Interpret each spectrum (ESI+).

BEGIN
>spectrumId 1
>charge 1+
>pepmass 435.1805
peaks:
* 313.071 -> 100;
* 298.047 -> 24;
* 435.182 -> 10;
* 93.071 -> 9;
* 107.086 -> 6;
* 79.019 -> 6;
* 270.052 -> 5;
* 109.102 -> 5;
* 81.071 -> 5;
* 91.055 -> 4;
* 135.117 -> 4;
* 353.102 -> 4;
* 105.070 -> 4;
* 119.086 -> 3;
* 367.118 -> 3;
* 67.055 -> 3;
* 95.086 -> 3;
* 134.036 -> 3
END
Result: Composition C26H27O6+; not identified further. CE 27.5.
Assigned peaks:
- 79.019 C5H3O+
- 81.071 C6H9+
- 91.055 C7H7+
- 93.071 C7H9+
- 105.070 C8H9+
- 107.086 C8H11+
- 109.102 C8H13+
- 135.117 C10H15+
- 298.047 C16H10O6+•
- 313.071 C17H13O6+
- 353.102 C20H17O6+ (loss of C6H10)
- 435.182 C26H27O6+ (precursor)

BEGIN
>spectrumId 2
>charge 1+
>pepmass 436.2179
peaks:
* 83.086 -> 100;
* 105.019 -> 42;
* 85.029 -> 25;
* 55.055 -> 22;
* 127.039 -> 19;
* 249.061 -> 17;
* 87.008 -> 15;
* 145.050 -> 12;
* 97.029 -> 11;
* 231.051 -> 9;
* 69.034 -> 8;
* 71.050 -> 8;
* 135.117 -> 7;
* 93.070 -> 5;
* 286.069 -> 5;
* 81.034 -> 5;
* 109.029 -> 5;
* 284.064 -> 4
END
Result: Ion C19H34NO10+, likely [M+NH4]+ of C19H30O10; structure open. CE 27.5.
Candidates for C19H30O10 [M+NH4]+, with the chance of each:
- CC(C)C1=C(OC2OC(COC(=O)CC(=O)O)C(O)C(O)C2O)CC(C)(O)CC1, p=15%
- CC(C)C1=CC(OC2OC(COC(=O)CC(=O)O)C(O)C(O)C2O)C(C)(O)CC1, p=15%
- other, p=70%
Assigned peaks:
- 55.055 C4H7+
- 69.034 C4H5O+
- 71.050 C4H7O+
- 81.034 C5H5O+
- 83.086 C6H11+
- 85.029 C4H5O2+
- 87.008 C3H3O3+
- 93.070 C7H9+
- 97.029 C5H5O2+
- 105.019 C3H5O4+
- 109.029 C6H5O2+
- 127.039 C6H7O3+
- 135.117 C10H15+
- 145.050 C6H9O4+
- 231.051 C9H11O7+
- 249.061 C9H13O8+

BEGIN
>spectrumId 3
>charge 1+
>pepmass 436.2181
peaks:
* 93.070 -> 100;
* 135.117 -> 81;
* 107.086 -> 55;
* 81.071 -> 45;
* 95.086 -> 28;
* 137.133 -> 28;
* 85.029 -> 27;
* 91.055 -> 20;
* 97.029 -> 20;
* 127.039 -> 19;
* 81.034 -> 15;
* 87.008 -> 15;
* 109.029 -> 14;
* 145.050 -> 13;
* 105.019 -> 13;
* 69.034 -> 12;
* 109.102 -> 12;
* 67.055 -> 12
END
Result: Ion C19H34NO10+, likely [M+NH4]+ of C19H30O10; structure open. CE 27.5.
Candidates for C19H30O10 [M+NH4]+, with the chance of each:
- CC(C)C1=CC(OC2OC(COC(=O)CC(=O)O)C(O)C(O)C2O)C(C)(O)CC1, p=10%
- CC(C)C1=C(OC2OC(COC(=O)CC(=O)O)C(O)C(O)C2O)CC(C)(O)CC1, p=4%
- other, p=86%
Assigned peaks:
- 67.055 C5H7+
- 69.034 C4H5O+
- 81.034 C5H5O+
- 81.071 C6H9+
- 85.029 C4H5O2+
- 87.008 C3H3O3+
- 91.055 C7H7+
- 93.070 C7H9+
- 95.086 C7H11+
- 97.029 C5H5O2+
- 105.019 C3H5O4+
- 107.086 C8H11+
- 109.029 C6H5O2+
- 109.102 C8H13+
- 127.039 C6H7O3+
- 135.117 C10H15+
- 137.133 C10H17+
- 145.050 C6H9O4+

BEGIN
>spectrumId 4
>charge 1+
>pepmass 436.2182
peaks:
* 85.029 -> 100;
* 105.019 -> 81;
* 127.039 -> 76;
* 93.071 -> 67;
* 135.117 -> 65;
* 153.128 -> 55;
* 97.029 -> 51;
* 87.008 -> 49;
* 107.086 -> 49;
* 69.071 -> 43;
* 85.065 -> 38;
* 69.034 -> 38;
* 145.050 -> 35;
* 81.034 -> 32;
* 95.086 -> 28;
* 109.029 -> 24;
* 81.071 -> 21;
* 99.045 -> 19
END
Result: Ion C19H34NO10+, likely [M+NH4]+ of C19H30O10; structure open. CE 27.5.
Candidates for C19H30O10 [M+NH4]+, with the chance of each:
- CC(C)C1=CC(OC2OC(COC(=O)CC(=O)O)C(O)C(O)C2O)C(C)(O)CC1, p=10%
- CC(C)C1=C(OC2OC(COC(=O)CC(=O)O)C(O)C(O)C2O)CC(C)(O)CC1, p=4%
- other, p=86%
Assigned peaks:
- 69.034 C4H5O+
- 69.071 C5H9+
- 81.034 C5H5O+
- 81.071 C6H9+
- 85.029 C4H5O2+
- 85.065 C5H9O+
- 87.008 C3H3O3+
- 93.071 C7H9+
- 95.086 C7H11+
- 97.029 C5H5O2+
- 99.045 C5H7O2+
- 105.019 C3H5O4+
- 107.086 C8H11+
- 109.029 C6H5O2+
- 127.039 C6H7O3+
- 135.117 C10H15+
- 145.050 C6H9O4+
- 153.128 C10H17O+

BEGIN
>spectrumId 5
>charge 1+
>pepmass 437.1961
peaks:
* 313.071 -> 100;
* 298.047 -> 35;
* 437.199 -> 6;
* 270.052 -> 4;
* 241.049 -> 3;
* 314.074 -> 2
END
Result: Ion formula probably C26H29O6+. CE 27.5.
Assigned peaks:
- 298.047 C16H10O6+•
- 313.071 C17H13O6+
- 437.199 C26H29O6+ (precursor)

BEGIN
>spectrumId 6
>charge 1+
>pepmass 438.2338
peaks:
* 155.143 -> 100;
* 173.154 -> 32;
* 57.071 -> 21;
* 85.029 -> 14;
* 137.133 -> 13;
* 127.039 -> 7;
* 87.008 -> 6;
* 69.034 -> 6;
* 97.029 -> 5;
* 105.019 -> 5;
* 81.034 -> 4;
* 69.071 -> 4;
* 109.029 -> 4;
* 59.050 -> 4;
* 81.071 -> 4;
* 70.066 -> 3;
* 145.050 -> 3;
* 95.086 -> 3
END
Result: Ion C19H36NO10+, likely [M+NH4]+ of C19H32O10; structure open. CE 27.5.
Assigned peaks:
- 57.071 C4H9+
- 69.034 C4H5O+
- 69.071 C5H9+
- 81.034 C5H5O+
- 85.029 C4H5O2+
- 87.008 C3H3O3+
- 97.029 C5H5O2+
- 105.019 C3H5O4+
- 109.029 C6H5O2+
- 127.039 C6H7O3+
- 137.133 C10H17+
- 155.143 C10H19O+
- 173.154 C10H21O2+

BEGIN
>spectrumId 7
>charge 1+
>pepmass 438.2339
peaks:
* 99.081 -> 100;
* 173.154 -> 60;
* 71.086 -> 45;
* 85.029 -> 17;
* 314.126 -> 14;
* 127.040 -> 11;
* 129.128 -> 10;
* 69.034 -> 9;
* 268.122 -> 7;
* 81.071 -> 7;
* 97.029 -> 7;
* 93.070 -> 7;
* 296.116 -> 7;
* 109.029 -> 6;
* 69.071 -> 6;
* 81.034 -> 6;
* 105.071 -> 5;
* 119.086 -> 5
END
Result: Ion C19H36NO10+, likely [M+NH4]+ of C19H32O10; structure open. CE 27.5.
Assigned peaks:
- 69.034 C4H5O+
- 69.071 C5H9+
- 71.086 C5H11+
- 81.034 C5H5O+
- 81.071 C6H9+
- 85.029 C4H5O2+
- 93.070 C7H9+
- 97.029 C5H5O2+
- 99.081 C6H11O+
- 105.071 C8H9+
- 109.029 C6H5O2+
- 119.086 C9H11+
- 127.040 C6H7O3+
- 129.128 C8H17O+
- 173.154 C10H21O2+

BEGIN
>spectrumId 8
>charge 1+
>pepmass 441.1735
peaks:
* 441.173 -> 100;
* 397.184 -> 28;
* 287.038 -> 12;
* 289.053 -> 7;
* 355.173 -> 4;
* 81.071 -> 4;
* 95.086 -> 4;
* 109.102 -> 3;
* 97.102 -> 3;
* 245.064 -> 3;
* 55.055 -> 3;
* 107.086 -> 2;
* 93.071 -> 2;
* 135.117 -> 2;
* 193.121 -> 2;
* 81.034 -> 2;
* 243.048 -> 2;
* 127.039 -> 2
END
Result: Ion C19H30NaO10+, likely [M+Na]+ of C19H30O10; structure open. CE 27.5.
Candidates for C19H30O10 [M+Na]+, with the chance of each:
- CC(C)C1=CC(OC2OC(COC(=O)CC(=O)O)C(O)C(O)C2O)C(C)(O)CC1, p=7%
- C=CC(C)(O)CCC=C(C)COC1OC(COC(=O)CC(=O)O)C(O)C(O)C1O (in silico), p=3%
- other, p=90%
Assigned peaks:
- 55.055 C4H7+
- 81.034 C5H5O+
- 81.071 C6H9+
- 93.071 C7H9+
- 95.086 C7H11+
- 97.102 C7H13+
- 107.086 C8H11+
- 109.102 C8H13+
- 127.039 C6H7O3+
- 135.117 C10H15+
- 193.121 C10H18NaO2+
- 243.048 C8H12NaO7+
- 245.064 C8H14NaO7+
- 287.038 C9H12NaO9+
- 289.053 C9H14NaO9+
- 355.173 C16H28NaO7+ (loss of C3H2O3)
- 397.184 C18H30NaO8+ (loss of CO2)
- 441.173 C19H30NaO10+ (precursor)

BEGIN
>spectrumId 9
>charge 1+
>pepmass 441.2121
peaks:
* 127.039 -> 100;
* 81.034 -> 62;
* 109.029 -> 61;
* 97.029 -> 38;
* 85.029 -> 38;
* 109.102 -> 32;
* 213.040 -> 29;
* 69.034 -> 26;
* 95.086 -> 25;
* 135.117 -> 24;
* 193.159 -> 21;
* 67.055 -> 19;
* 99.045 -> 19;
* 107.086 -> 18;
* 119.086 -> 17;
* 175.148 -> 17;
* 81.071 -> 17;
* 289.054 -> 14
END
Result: Composition C22H33O9+; not identified further. CE 27.5.
Assigned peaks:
- 67.055 C5H7+
- 69.034 C4H5O+
- 81.034 C5H5O+
- 81.071 C6H9+
- 85.029 C4H5O2+
- 95.086 C7H11+
- 97.029 C5H5O2+
- 99.045 C5H7O2+
- 107.086 C8H11+
- 109.029 C6H5O2+
- 109.102 C8H13+
- 119.086 C9H11+
- 127.039 C6H7O3+
- 135.117 C10H15+
- 175.148 C13H19+
- 193.159 C13H21O+
- 213.040 C9H9O6+

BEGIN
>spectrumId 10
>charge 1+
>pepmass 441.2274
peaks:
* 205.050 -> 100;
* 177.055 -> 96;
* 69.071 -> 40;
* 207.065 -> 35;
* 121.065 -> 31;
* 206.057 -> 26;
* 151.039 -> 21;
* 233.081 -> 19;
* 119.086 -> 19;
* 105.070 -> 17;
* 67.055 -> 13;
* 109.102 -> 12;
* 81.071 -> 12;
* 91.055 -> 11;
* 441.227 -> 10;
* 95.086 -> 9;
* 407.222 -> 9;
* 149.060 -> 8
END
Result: Composition C26H33O6+; not identified further. CE 27.5.
Assigned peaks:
- 67.055 C5H7+
- 69.071 C5H9+
- 81.071 C6H9+
- 91.055 C7H7+
- 95.086 C7H11+
- 105.070 C8H9+
- 109.102 C8H13+
- 119.086 C9H11+
- 121.065 C8H9O+
- 149.060 C9H9O2+
- 151.039 C8H7O3+
- 177.055 C10H9O3+
- 205.050 C11H9O4+
- 206.057 C11H10O4+•
- 207.065 C11H11O4+
- 233.081 C13H13O4+
- 441.227 C26H33O6+ (precursor)

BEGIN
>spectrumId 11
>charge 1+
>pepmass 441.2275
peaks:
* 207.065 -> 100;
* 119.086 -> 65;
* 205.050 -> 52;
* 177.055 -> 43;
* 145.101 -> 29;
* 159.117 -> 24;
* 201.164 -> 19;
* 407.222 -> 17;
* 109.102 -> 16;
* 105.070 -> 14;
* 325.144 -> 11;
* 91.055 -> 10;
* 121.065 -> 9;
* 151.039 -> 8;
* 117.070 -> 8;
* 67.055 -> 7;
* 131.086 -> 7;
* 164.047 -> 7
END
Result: Composition C26H33O6+; not identified further. CE 27.5.
Assigned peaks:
- 67.055 C5H7+
- 91.055 C7H7+
- 105.070 C8H9+
- 109.102 C8H13+
- 117.070 C9H9+
- 119.086 C9H11+
- 121.065 C8H9O+
- 131.086 C10H11+
- 145.101 C11H13+
- 151.039 C8H7O3+
- 159.117 C12H15+
- 177.055 C10H9O3+
- 201.164 C15H21+
- 205.050 C11H9O4+
- 207.065 C11H11O4+
- 325.144 C20H21O4+

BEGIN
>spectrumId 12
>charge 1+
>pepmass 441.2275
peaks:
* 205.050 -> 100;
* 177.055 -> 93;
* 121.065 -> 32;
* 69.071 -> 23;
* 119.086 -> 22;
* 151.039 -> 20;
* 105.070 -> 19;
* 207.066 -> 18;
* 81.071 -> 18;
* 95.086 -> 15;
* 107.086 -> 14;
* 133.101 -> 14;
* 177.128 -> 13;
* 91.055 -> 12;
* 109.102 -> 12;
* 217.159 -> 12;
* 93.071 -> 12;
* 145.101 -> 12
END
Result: Composition C26H33O6+; not identified further. CE 27.5.
Assigned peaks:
- 69.071 C5H9+
- 81.071 C6H9+
- 91.055 C7H7+
- 93.071 C7H9+
- 95.086 C7H11+
- 105.070 C8H9+
- 107.086 C8H11+
- 109.102 C8H13+
- 119.086 C9H11+
- 121.065 C8H9O+
- 133.101 C10H13+
- 145.101 C11H13+
- 151.039 C8H7O3+
- 177.055 C10H9O3+
- 177.128 C12H17O+
- 205.050 C11H9O4+
- 207.066 C11H11O4+
- 217.159 C15H21O+

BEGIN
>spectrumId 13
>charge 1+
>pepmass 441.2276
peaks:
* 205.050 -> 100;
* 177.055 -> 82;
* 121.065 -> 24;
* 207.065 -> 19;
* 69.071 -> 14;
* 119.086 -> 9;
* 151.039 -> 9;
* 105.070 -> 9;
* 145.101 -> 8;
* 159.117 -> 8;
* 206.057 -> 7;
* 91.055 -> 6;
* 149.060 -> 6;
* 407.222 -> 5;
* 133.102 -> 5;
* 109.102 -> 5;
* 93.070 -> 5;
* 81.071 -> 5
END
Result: Composition C26H33O6+; not identified further. CE 27.5.
Assigned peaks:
- 69.071 C5H9+
- 81.071 C6H9+
- 91.055 C7H7+
- 93.070 C7H9+
- 105.070 C8H9+
- 109.102 C8H13+
- 119.086 C9H11+
- 121.065 C8H9O+
- 133.102 C10H13+
- 145.101 C11H13+
- 149.060 C9H9O2+
- 151.039 C8H7O3+
- 159.117 C12H15+
- 177.055 C10H9O3+
- 205.050 C11H9O4+
- 207.065 C11H11O4+

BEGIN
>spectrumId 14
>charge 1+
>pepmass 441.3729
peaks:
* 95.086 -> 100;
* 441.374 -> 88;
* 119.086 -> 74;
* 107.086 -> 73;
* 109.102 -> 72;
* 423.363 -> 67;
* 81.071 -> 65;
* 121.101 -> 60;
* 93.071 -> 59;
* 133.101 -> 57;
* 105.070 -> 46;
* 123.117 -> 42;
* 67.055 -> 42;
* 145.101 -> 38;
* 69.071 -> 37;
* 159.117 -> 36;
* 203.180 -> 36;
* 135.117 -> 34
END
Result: Composition C30H49O2+; not identified further. CE 27.5.
Assigned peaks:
- 67.055 C5H7+
- 69.071 C5H9+
- 81.071 C6H9+
- 93.071 C7H9+
- 95.086 C7H11+
- 105.070 C8H9+
- 107.086 C8H11+
- 109.102 C8H13+
- 119.086 C9H11+
- 121.101 C9H13+
- 123.117 C9H15+
- 133.101 C10H13+
- 135.117 C10H15+
- 145.101 C11H13+
- 159.117 C12H15+
- 203.180 C15H23+
- 423.363 C30H47O+ (loss of H2O)
- 441.374 C30H49O2+ (precursor)

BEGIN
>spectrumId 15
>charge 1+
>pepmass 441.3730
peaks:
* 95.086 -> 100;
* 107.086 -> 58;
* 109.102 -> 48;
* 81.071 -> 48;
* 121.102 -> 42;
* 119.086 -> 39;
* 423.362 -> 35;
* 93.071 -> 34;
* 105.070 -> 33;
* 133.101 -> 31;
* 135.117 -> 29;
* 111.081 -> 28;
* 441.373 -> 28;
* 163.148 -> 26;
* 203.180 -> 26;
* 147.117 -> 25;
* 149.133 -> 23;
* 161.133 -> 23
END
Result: Composition C30H49O2+; not identified further. CE 27.5.
Candidates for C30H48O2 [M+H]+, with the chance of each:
- allobetulone, CC1(C)CCC23CCC4(C)C(CCC5C6(C)CCC(=O)C(C)(C)C6CCC54C)C2C1OC3, p=8%
- Betulinaldehyde, C=C(C)C1CCC2(C=O)CCC3(C)C(CCC4C5(C)CCC(O)C(C)(C)C5CCC43C)C12, p=4%
- CC1(C)CCC23CCC4(C)C(CCC5C6(C)C(=O)CCC(C)(C)C6CCC54C)C2C1OC3, p=4%
- C=C(C=O)C1CCC2(C)CCC3(C)C(CCC4C5(C)CCC(O)C(C)(C)C5CCC43C)C12, p=3%
- other, p=81%
Assigned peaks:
- 81.071 C6H9+
- 93.071 C7H9+
- 95.086 C7H11+
- 105.070 C8H9+
- 107.086 C8H11+
- 109.102 C8H13+
- 111.081 C7H11O+
- 119.086 C9H11+
- 121.102 C9H13+
- 133.101 C10H13+
- 135.117 C10H15+
- 147.117 C11H15+
- 149.133 C11H17+
- 161.133 C12H17+
- 163.148 C12H19+
- 203.180 C15H23+
- 423.362 C30H47O+ (loss of H2O)
- 441.373 C30H49O2+ (precursor)

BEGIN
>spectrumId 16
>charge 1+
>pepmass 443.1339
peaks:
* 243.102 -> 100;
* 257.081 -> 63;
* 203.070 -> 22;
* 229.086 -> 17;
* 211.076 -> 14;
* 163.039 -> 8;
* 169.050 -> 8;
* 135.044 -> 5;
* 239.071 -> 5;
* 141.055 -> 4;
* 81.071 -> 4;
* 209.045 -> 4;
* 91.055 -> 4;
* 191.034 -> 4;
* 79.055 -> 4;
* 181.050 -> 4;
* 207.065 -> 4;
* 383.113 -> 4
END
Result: Ion formula probably C23H23O9+. CE 27.5.
Assigned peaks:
- 81.071 C6H9+
- 91.055 C7H7+
- 135.044 C8H7O2+
- 141.055 C7H9O3+
- 163.039 C9H7O3+
- 169.050 C8H9O4+
- 191.034 C10H7O4+
- 203.070 C12H11O3+
- 209.045 C10H9O5+
- 211.076 C14H11O2+
- 229.086 C14H13O3+
- 239.071 C15H11O3+
- 243.102 C15H15O3+
- 257.081 C15H13O4+

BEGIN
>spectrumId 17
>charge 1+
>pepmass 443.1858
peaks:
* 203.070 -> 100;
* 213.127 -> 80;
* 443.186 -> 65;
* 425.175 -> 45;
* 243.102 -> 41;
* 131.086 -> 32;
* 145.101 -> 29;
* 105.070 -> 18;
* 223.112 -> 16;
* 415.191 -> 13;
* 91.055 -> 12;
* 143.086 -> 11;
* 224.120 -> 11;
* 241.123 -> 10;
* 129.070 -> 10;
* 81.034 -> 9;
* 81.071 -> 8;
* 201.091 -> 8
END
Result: Formula only (level 4): ion C28H27O5+; adduct uncertain. CE 27.5.
Assigned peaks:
- 81.034 C5H5O+
- 81.071 C6H9+
- 91.055 C7H7+
- 105.070 C8H9+
- 129.070 C10H9+
- 131.086 C10H11+
- 143.086 C11H11+
- 145.101 C11H13+
- 201.091 C13H13O2+
- 203.070 C12H11O3+
- 213.127 C15H17O+
- 223.112 C16H15O+
- 224.120 C16H16O+•
- 241.123 C16H17O2+
- 243.102 C15H15O3+
- 415.191 C27H27O4+ (loss of CO)
- 425.175 C28H25O4+ (loss of H2O)
- 443.186 C28H27O5+ (precursor)

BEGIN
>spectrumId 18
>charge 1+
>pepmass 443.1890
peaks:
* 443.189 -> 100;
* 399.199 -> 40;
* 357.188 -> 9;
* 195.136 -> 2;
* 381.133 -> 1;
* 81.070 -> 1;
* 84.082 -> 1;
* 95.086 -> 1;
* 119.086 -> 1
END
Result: Ion C19H32NaO10+, likely [M+Na]+ of C19H32O10; structure open. CE 27.5.
Assigned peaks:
- 195.136 C10H20NaO2+
- 357.188 C16H30NaO7+ (loss of C3H2O3)
- 399.199 C18H32NaO8+ (loss of CO2)
- 443.189 C19H32NaO10+ (precursor)

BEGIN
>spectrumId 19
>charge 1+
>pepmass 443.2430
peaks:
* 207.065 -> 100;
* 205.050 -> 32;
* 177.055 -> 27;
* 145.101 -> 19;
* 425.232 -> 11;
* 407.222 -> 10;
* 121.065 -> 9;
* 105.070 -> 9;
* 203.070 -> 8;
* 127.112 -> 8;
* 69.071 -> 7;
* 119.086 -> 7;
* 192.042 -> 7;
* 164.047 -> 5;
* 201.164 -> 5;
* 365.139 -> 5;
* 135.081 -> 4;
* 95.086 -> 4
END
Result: Composition C26H35O6+; not identified further. CE 27.5.
Assigned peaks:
- 69.071 C5H9+
- 95.086 C7H11+
- 105.070 C8H9+
- 119.086 C9H11+
- 121.065 C8H9O+
- 127.112 C8H15O+
- 135.081 C9H11O+
- 145.101 C11H13+
- 177.055 C10H9O3+
- 201.164 C15H21+
- 203.070 C12H11O3+
- 205.050 C11H9O4+
- 207.065 C11H11O4+
- 407.222 C26H31O4+ (loss of 2 H2O)
- 425.232 C26H33O5+ (loss of H2O)

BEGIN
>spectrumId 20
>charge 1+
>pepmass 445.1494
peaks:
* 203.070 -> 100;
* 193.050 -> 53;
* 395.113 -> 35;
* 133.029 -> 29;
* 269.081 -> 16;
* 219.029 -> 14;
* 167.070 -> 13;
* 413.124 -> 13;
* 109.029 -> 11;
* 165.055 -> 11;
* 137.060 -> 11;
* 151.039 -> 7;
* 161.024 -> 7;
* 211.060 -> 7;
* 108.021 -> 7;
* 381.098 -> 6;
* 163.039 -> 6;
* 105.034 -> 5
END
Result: Ion C23H25O9+, likely [M+H]+ of C23H24O9; structure open. CE 27.5.
Assigned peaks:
- 105.034 C7H5O+
- 109.029 C6H5O2+
- 133.029 C8H5O2+
- 137.060 C8H9O2+
- 151.039 C8H7O3+
- 161.024 C9H5O3+
- 163.039 C9H7O3+
- 165.055 C9H9O3+
- 167.070 C9H11O3+
- 193.050 C10H9O4+
- 203.070 C12H11O3+
- 211.060 C10H11O5+
- 219.029 C11H7O5+
- 269.081 C16H13O4+
- 381.098 C21H17O7+ (loss of C2H8O2)
- 395.113 C22H19O7+ (loss of CH6O2)
- 413.124 C22H21O8+ (loss of CH4O)

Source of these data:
Source given for the study: Amorpha fruticosa
MS platform: Q Exactive
Project: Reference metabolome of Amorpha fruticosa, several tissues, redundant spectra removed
